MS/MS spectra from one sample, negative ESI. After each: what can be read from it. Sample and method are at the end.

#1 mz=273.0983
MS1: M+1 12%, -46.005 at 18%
57.0344 <21> [C3H5O-]
59.0137 <72> [C2H3O2-]
87.0094 <61> [C3H3O3-]
97.0668 <10> [C6H9O-]
99.0461 <9> [C5H7O2-]
169.0093 <26>
169.0878 <30> [C9H13O3-]
212.9984 <8>
213.0775 <100> [C10H13O5- (C2H4O2 lost)]
273.0981 <73> [precursor]
ID: Ion formula C12H17O7-; adduct and structure open. Confidence 0.99. Retention time: 1062 s. Energy setting: 30.

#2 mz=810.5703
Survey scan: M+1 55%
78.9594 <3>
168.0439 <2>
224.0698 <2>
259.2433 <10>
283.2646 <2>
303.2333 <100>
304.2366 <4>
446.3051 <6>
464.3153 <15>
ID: Not annotated. Retention time: 1139 s. Energy setting: 30.

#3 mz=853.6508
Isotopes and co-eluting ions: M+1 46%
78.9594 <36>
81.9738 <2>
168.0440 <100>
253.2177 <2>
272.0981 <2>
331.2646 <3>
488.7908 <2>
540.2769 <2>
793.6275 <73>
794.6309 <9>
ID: Unassigned. Retention time: 1244 s. Energy setting: 30.

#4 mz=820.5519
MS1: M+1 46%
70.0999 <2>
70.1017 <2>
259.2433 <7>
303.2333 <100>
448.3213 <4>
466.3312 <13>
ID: Unknown. Retention time: 1294 s. Energy setting: 30.

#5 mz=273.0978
57.0344 <15> [C3H5O-]
59.0137 <73> [C2H3O2-]
87.0094 <43> [C3H3O3-]
111.0825 <9> [C7H11O-]
127.0411 <11> [C6H7O3-]
169.0092 <17>
169.0877 <17> [C9H13O3-]
189.0152 <9>
213.0775 <100> [C10H13O5- (C2H4O2 lost)]
273.0981 <54> [precursor]
ID: Ion formula C12H17O7-; adduct and structure open. Confidence 0.99. Retention time: 1322 s. Energy setting: 30.

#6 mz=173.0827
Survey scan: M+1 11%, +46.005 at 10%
57.0344 <8> [C3H5O-]
59.0137 <13> [C2H3O2-]
85.0301 <10> [C4H5O2- (C4H8O2 lost)]
87.0094 <20> [C3H3O3- (C5H10O lost)]
111.0462 <21> [C6H7O2- (C2H6O2 lost)]
111.0826 <81> [C7H11O- (CH2O3 lost)]
129.0569 <26>
129.0931 <10> [C7H13O2- (CO2 lost)]
155.0360 <28>
173.0827 <100> [precursor]
ID: Ion formula C8H13O4-; adduct and structure open. Confidence 0.90. Retention time: 1334 s. Energy setting: 30.

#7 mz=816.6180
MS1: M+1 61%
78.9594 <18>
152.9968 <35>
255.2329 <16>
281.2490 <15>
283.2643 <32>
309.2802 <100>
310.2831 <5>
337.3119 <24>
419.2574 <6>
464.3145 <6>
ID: Unassigned. Retention time: 1349 s. Energy setting: 30.

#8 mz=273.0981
57.0344 <18> [C3H5O-]
59.0137 <80> [C2H3O2-]
87.0094 <38> [C3H3O3-]
125.0982 <7> [C8H13O-]
127.0411 <11> [C6H7O3-]
169.0091 <15>
169.0879 <26> [C9H13O3-]
213.0775 <100> [C10H13O5- (C2H4O2 lost)]
231.0878 <7> [C10H15O6- (C2H2O lost)]
273.0982 <61> [precursor]
ID: Ion formula C12H17O7-; adduct and structure open. Confidence 0.99. Retention time: 1355 s. Energy setting: 30.

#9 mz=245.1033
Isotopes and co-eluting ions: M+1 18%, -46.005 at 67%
59.0137 <31> [C2H3O2-]
87.0094 <100> [C3H3O3-]
99.0463 <8>
143.0723 <13> [C7H11O3-]
180.9903 <90>
183.1032 <20> [C10H15O3- (CH2O3 lost)]
185.0827 <30> [C9H13O4- (C2H4O2 lost)]
201.1142 <11> [C10H17O4- (CO2 lost)]
204.9902 <15>
245.1033 <48> [precursor]
ID: Ion formula C11H17O6-; adduct and structure open. Confidence 1.00. Retention time: 1356 s. Energy setting: 30.

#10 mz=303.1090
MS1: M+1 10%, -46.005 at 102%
59.0137 <56> [C2H3O2-]
87.0095 <100> [C3H3O3-]
115.0413 <20>
155.0721 <20> [C8H11O3-]
195.1037 <24> [C11H15O3-]
198.9989 <47>
219.0052 <19>
222.9831 <19>
282.9820 <22>
303.1090 <64> [precursor]
ID: Ion formula C13H19O8-; adduct and structure open. Confidence 0.91. Retention time: 1371 s. Energy setting: 30.

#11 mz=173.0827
57.0344 <7> [C3H5O-]
59.0137 <13> [C2H3O2-]
85.0301 <12> [C4H5O2- (C4H8O2 lost)]
87.0094 <28> [C3H3O3- (C5H10O lost)]
111.0463 <28>
111.0826 <83> [C7H11O- (CH2O3 lost)]
129.0568 <29> [C6H9O3- (C2H4O lost)]
129.0933 <12>
155.0360 <36>
173.0827 <100> [precursor]
ID: Ion formula C8H13O4-; adduct and structure open. Confidence 0.90. Retention time: 1384 s. Energy setting: 30.

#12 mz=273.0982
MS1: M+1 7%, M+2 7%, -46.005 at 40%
57.0344 <23> [C3H5O-]
59.0137 <97> [C2H3O2-]
87.0094 <43> [C3H3O3-]
111.0826 <10> [C7H11O-]
113.0618 <9> [C6H9O2-]
169.0091 <23>
169.0876 <21> [C9H13O3-]
189.0152 <11>
213.0775 <100> [C10H13O5- (C2H4O2 lost)]
273.0982 <57> [precursor]
ID: Ion formula C12H17O7-; adduct and structure open. Confidence 0.99. Retention time: 1397 s. Energy setting: 30.

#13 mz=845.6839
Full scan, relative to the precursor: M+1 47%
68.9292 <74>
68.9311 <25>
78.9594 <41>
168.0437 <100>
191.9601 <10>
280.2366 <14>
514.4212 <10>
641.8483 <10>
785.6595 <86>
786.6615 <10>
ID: No annotation. Retention time: 1407 s. Energy setting: 30.

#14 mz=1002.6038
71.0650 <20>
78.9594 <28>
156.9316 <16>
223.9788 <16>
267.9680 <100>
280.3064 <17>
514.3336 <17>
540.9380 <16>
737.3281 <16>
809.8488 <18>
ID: Unassigned. Retention time: 1417 s. Energy setting: 30.

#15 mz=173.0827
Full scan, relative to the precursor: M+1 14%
59.0137 <13> [C2H3O2-]
83.0507 <5> [C5H7O- (C3H6O3 lost)]
85.0300 <9> [C4H5O2- (C4H8O2 lost)]
87.0094 <20> [C3H3O3- (C5H10O lost)]
111.0462 <18> [C6H7O2- (C2H6O2 lost)]
111.0826 <83> [C7H11O- (CH2O3 lost)]
129.0568 <27> [C6H9O3- (C2H4O lost)]
129.0932 <8> [C7H13O2- (CO2 lost)]
155.0359 <23>
173.0827 <100> [precursor]
ID: Ion formula C8H13O4-; adduct and structure open. Confidence 0.90. Retention time: 1417 s. Energy setting: 30.

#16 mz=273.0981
57.0343 <25> [C3H5O-]
59.0137 <91> [C2H3O2-]
87.0094 <41> [C3H3O3-]
111.0825 <9> [C7H11O-]
113.0617 <11> [C6H9O2-]
169.0088 <17>
169.0878 <26> [C9H13O3-]
189.0151 <12>
213.0774 <100> [C10H13O5- (C2H4O2 lost)]
273.0983 <72> [precursor]
ID: Ion formula C12H17O7-; adduct and structure open. Confidence 0.99. Retention time: 1445 s. Energy setting: 30.

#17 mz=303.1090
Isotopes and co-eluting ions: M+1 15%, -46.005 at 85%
57.0344 <51> [C3H5O-]
59.0137 <55> [C2H3O2-]
87.0094 <100> [C3H3O3-]
97.0669 <26> [C6H9O-]
99.0462 <46> [C5H7O2-]
137.0615 <22> [C8H9O2-]
219.0055 <25>
257.1033 <57> [C12H17O6- (CH2O2 lost)]
257.1401 <20>
303.1088 <56> [precursor]
ID: Ion formula C13H19O8-; adduct and structure open. Confidence 0.91. Retention time: 1445 s. Energy setting: 30.

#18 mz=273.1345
57.0345 <16> [C3H5O-]
59.0137 <84> [C2H3O2-]
87.0095 <43> [C3H3O3-]
99.0462 <10> [C5H7O2-]
127.0410 <17> [C6H7O3-]
169.0091 <28>
169.0879 <22> [C9H13O3-]
189.0150 <10>
213.0774 <100> [C10H13O5- (C3H8O lost)]
273.1348 <52> [precursor]
ID: Ion formula C13H21O6-; adduct and structure open. Confidence 1.00. Retention time: 1448 s. Energy setting: 30.

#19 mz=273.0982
57.0344 <34> [C3H5O-]
59.0137 <99> [C2H3O2-]
87.0094 <44> [C3H3O3-]
97.0668 <13> [C6H9O-]
113.0619 <10> [C6H9O2-]
169.0090 <32>
169.0879 <25> [C9H13O3-]
189.0153 <12>
213.0774 <100> [C10H13O5- (C2H4O2 lost)]
273.0980 <78> [precursor]
ID: Ion formula C12H17O7-; adduct and structure open. Confidence 0.99. Retention time: 1480 s. Energy setting: 30.

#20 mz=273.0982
57.0344 <24> [C3H5O-]
59.0137 <75> [C2H3O2-]
87.0094 <52> [C3H3O3-]
97.0669 <10> [C6H9O-]
113.0620 <10>
127.0412 <11> [C6H7O3-]
169.0091 <28>
169.0878 <29> [C9H13O3-]
213.0776 <100> [C10H13O5- (C2H4O2 lost)]
273.0981 <77> [precursor]
ID: Ion formula C12H17O7-; adduct and structure open. Confidence 0.99. Retention time: 1512 s. Energy setting: 30.

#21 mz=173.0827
57.0344 <8> [C3H5O-]
59.0137 <15> [C2H3O2-]
85.0301 <14> [C4H5O2- (C4H8O2 lost)]
87.0094 <29> [C3H3O3- (C5H10O lost)]
111.0463 <21>
111.0826 <94> [C7H11O- (CH2O3 lost)]
129.0569 <35> [C6H9O3- (C2H4O lost)]
129.0933 <13>
155.0360 <32>
173.0827 <100> [precursor]
ID: Ion formula C8H13O4-; adduct and structure open. Confidence 0.90. Retention time: 1525 s. Energy setting: 30.

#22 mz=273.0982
57.0344 <33> [C3H5O-]
59.0137 <100> [C2H3O2-]
87.0094 <49> [C3H3O3-]
169.0089 <31>
169.0882 <23> [C9H13O3-]
189.0152 <12>
212.9988 <14>
213.0775 <92> [C10H13O5- (C2H4O2 lost)]
232.9847 <6>
273.0981 <62> [precursor]
ID: Ion formula C12H17O7-; adduct and structure open. Confidence 0.99. Retention time: 1560 s. Energy setting: 30.

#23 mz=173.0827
57.0344 <8> [C3H5O-]
59.0136 <14> [C2H3O2-]
85.0300 <9> [C4H5O2- (C4H8O2 lost)]
87.0094 <29> [C3H3O3- (C5H10O lost)]
111.0462 <21> [C6H7O2- (C2H6O2 lost)]
111.0826 <76> [C7H11O- (CH2O3 lost)]
129.0567 <29> [C6H9O3- (C2H4O lost)]
129.0932 <10>
155.0359 <30>
173.0826 <100> [precursor]
ID: Ion formula C8H13O4-; adduct and structure open. Confidence 0.90. Retention time: 1573 s. Energy setting: 30.

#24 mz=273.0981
57.0343 <20> [C3H5O-]
59.0137 <94> [C2H3O2-]
87.0094 <60> [C3H3O3-]
101.0254 <9> [C4H5O3-]
169.0090 <41>
169.0879 <35> [C9H13O3-]
180.9899 <9>
212.9984 <14>
213.0773 <100> [C10H13O5- (C2H4O2 lost)]
273.0982 <79> [precursor]
ID: Ion formula C12H17O7-; adduct and structure open. Confidence 0.99. Retention time: 1610 s. Energy setting: 30.

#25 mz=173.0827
57.0344 <7> [C3H5O-]
59.0137 <16> [C2H3O2-]
85.0301 <17> [C4H5O2- (C4H8O2 lost)]
87.0094 <29> [C3H3O3- (C5H10O lost)]
111.0462 <27> [C6H7O2- (C2H6O2 lost)]
111.0826 <82> [C7H11O- (CH2O3 lost)]
129.0568 <34> [C6H9O3- (C2H4O lost)]
129.0931 <11> [C7H13O2- (CO2 lost)]
155.0359 <33>
173.0826 <100> [precursor]
ID: Ion formula C8H13O4-; adduct and structure open. Confidence 0.90. Retention time: 1616 s. Energy setting: 30.

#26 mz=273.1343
57.0343 <21> [C3H5O-]
59.0137 <100> [C2H3O2-]
69.0312 <38>
87.0094 <43> [C3H3O3-]
111.0824 <9> [C7H11O-]
169.0091 <35>
169.0878 <17> [C9H13O3-]
189.0150 <17>
213.0775 <61> [C10H13O5- (C3H8O lost)]
273.1342 <46> [precursor]
ID: Ion formula C13H21O6-; adduct and structure open. Confidence 1.00. Retention time: 1641 s. Energy setting: 30.

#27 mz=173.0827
57.0344 <10> [C3H5O-]
59.0136 <15> [C2H3O2-]
85.0300 <17> [C4H5O2- (C4H8O2 lost)]
87.0094 <21> [C3H3O3- (C5H10O lost)]
111.0462 <23> [C6H7O2- (C2H6O2 lost)]
111.0826 <83> [C7H11O- (CH2O3 lost)]
129.0568 <28> [C6H9O3- (C2H4O lost)]
129.0932 <9> [C7H13O2- (CO2 lost)]
155.0359 <25>
173.0826 <100> [precursor]
ID: Ion formula C8H13O4-; adduct and structure open. Confidence 0.90. Retention time: 1648 s. Energy setting: 30.

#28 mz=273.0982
57.0343 <20> [C3H5O-]
59.0137 <83> [C2H3O2-]
69.8996 <20>
87.0094 <51> [C3H3O3-]
99.0463 <10>
169.0091 <37>
169.0879 <17> [C9H13O3-]
189.0150 <19>
213.0775 <100> [C10H13O5- (C2H4O2 lost)]
273.0982 <62> [precursor]
ID: Ion formula C12H17O7-; adduct and structure open. Confidence 0.99. Retention time: 1651 s. Energy setting: 30.

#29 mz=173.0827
57.0344 <8> [C3H5O-]
59.0137 <14> [C2H3O2-]
85.0301 <20> [C4H5O2- (C4H8O2 lost)]
87.0095 <23> [C3H3O3- (C5H10O lost)]
111.0462 <27> [C6H7O2- (C2H6O2 lost)]
111.0826 <87> [C7H11O- (CH2O3 lost)]
129.0568 <29> [C6H9O3- (C2H4O lost)]
129.0933 <11>
155.0360 <35>
173.0827 <100> [precursor]
ID: Ion formula C8H13O4-; adduct and structure open. Confidence 0.90. Retention time: 1683 s. Energy setting: 30.

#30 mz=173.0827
59.0137 <10> [C2H3O2-]
85.0300 <8> [C4H5O2- (C4H8O2 lost)]
87.0094 <22> [C3H3O3- (C5H10O lost)]
111.0462 <24> [C6H7O2- (C2H6O2 lost)]
111.0826 <71> [C7H11O- (CH2O3 lost)]
112.0860 <6>
129.0569 <26> [C6H9O3- (C2H4O lost)]
129.0932 <11> [C7H13O2- (CO2 lost)]
155.0360 <25>
173.0827 <100> [precursor]
ID: Ion formula C8H13O4-; adduct and structure open. Confidence 0.90. Retention time: 1714 s. Energy setting: 30.

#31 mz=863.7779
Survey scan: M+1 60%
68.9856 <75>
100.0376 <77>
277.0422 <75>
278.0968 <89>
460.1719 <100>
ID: No annotation. Retention time: 1737 s. Energy setting: 30.

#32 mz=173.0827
57.0344 <8> [C3H5O-]
59.0137 <13> [C2H3O2-]
85.0301 <7> [C4H5O2- (C4H8O2 lost)]
87.0094 <21> [C3H3O3- (C5H10O lost)]
111.0462 <19> [C6H7O2- (C2H6O2 lost)]
111.0826 <90> [C7H11O- (CH2O3 lost)]
129.0568 <23> [C6H9O3- (C2H4O lost)]
129.0932 <10> [C7H13O2- (CO2 lost)]
155.0359 <22>
173.0826 <100> [precursor]
ID: Ion formula C8H13O4-; adduct and structure open. Confidence 0.90. Retention time: 1747 s. Energy setting: 30.

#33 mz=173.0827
59.0137 <15> [C2H3O2-]
61.9883 <13>
87.0094 <18> [C3H3O3- (C5H10O lost)]
111.0462 <14> [C6H7O2- (C2H6O2 lost)]
111.0826 <73> [C7H11O- (CH2O3 lost)]
128.8793 <8>
129.0568 <20> [C6H9O3- (C2H4O lost)]
129.0931 <11> [C7H13O2- (CO2 lost)]
155.0360 <20>
173.0827 <100> [precursor]
ID: Ion formula C8H13O4-; adduct and structure open. Confidence 0.90. Retention time: 1781 s. Energy setting: 30.

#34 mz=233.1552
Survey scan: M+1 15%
83.0507 <2> [C5H7O-]
100.9270 <1>
116.9221 <1>
233.1551 <100> [precursor]
ID: Ion formula C15H21O2-; adduct and structure open. Confidence 0.98. Retention time: 1784 s. Energy setting: 30.

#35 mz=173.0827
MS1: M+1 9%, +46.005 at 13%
59.0137 <12> [C2H3O2-]
61.9882 <16>
85.0300 <8> [C4H5O2- (C4H8O2 lost)]
87.0094 <17> [C3H3O3- (C5H10O lost)]
111.0462 <13> [C6H7O2- (C2H6O2 lost)]
111.0826 <86> [C7H11O- (CH2O3 lost)]
129.0568 <18> [C6H9O3- (C2H4O lost)]
129.0932 <12> [C7H13O2- (CO2 lost)]
155.0360 <18>
173.0826 <100> [precursor]
ID: Ion formula C8H13O4-; adduct and structure open. Confidence 0.90. Retention time: 1814 s. Energy setting: 30.

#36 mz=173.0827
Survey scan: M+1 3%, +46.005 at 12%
59.0137 <14> [C2H3O2-]
61.9882 <15>
87.0094 <14> [C3H3O3- (C5H10O lost)]
104.9548 <9>
111.0462 <15> [C6H7O2- (C2H6O2 lost)]
111.0826 <90> [C7H11O- (CH2O3 lost)]
129.0568 <27> [C6H9O3- (C2H4O lost)]
129.0931 <10> [C7H13O2- (CO2 lost)]
155.0359 <20>
173.0826 <100> [precursor]
ID: Ion formula C8H13O4-; adduct and structure open. Confidence 0.90. Retention time: 1849 s. Energy setting: 30.

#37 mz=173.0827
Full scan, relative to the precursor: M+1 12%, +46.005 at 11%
59.0137 <14> [C2H3O2-]
61.9882 <8>
87.0094 <19> [C3H3O3- (C5H10O lost)]
104.9548 <7>
111.0462 <13> [C6H7O2- (C2H6O2 lost)]
111.0826 <84> [C7H11O- (CH2O3 lost)]
129.0568 <19> [C6H9O3- (C2H4O lost)]
129.0932 <14> [C7H13O2- (CO2 lost)]
155.0359 <18>
173.0827 <100> [precursor]
ID: Ion formula C8H13O4-; adduct and structure open. Confidence 0.90. Retention time: 1881 s. Energy setting: 30.

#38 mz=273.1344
57.0344 <28> [C3H5O-]
59.0137 <100> [C2H3O2-]
69.8960 <12>
87.0094 <54> [C3H3O3-]
169.0091 <23>
169.0877 <25> [C9H13O3-]
212.9985 <11>
213.0774 <96> [C10H13O5- (C3H8O lost)]
232.9843 <20>
273.1349 <67> [precursor]
ID: Ion formula C13H21O6-; adduct and structure open. Confidence 1.00. Retention time: 1907 s. Energy setting: 30.

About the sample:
Organism or sample type: Homo sapiens
Instrument: Thermo Q Exactive Orbitrap
Preparation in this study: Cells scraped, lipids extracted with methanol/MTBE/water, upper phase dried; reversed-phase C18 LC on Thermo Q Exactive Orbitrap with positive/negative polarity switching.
Material: pancreatic cancer cells
Extract: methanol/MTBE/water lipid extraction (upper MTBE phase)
Strain: MiaPaCa-2
This injection: chromatography: Reversed phase; Cadenza CD-C18 HPLC column (3.0 μm) 2.0 mm i.d. x 150 mm length (Imtakt, CD025)
Study: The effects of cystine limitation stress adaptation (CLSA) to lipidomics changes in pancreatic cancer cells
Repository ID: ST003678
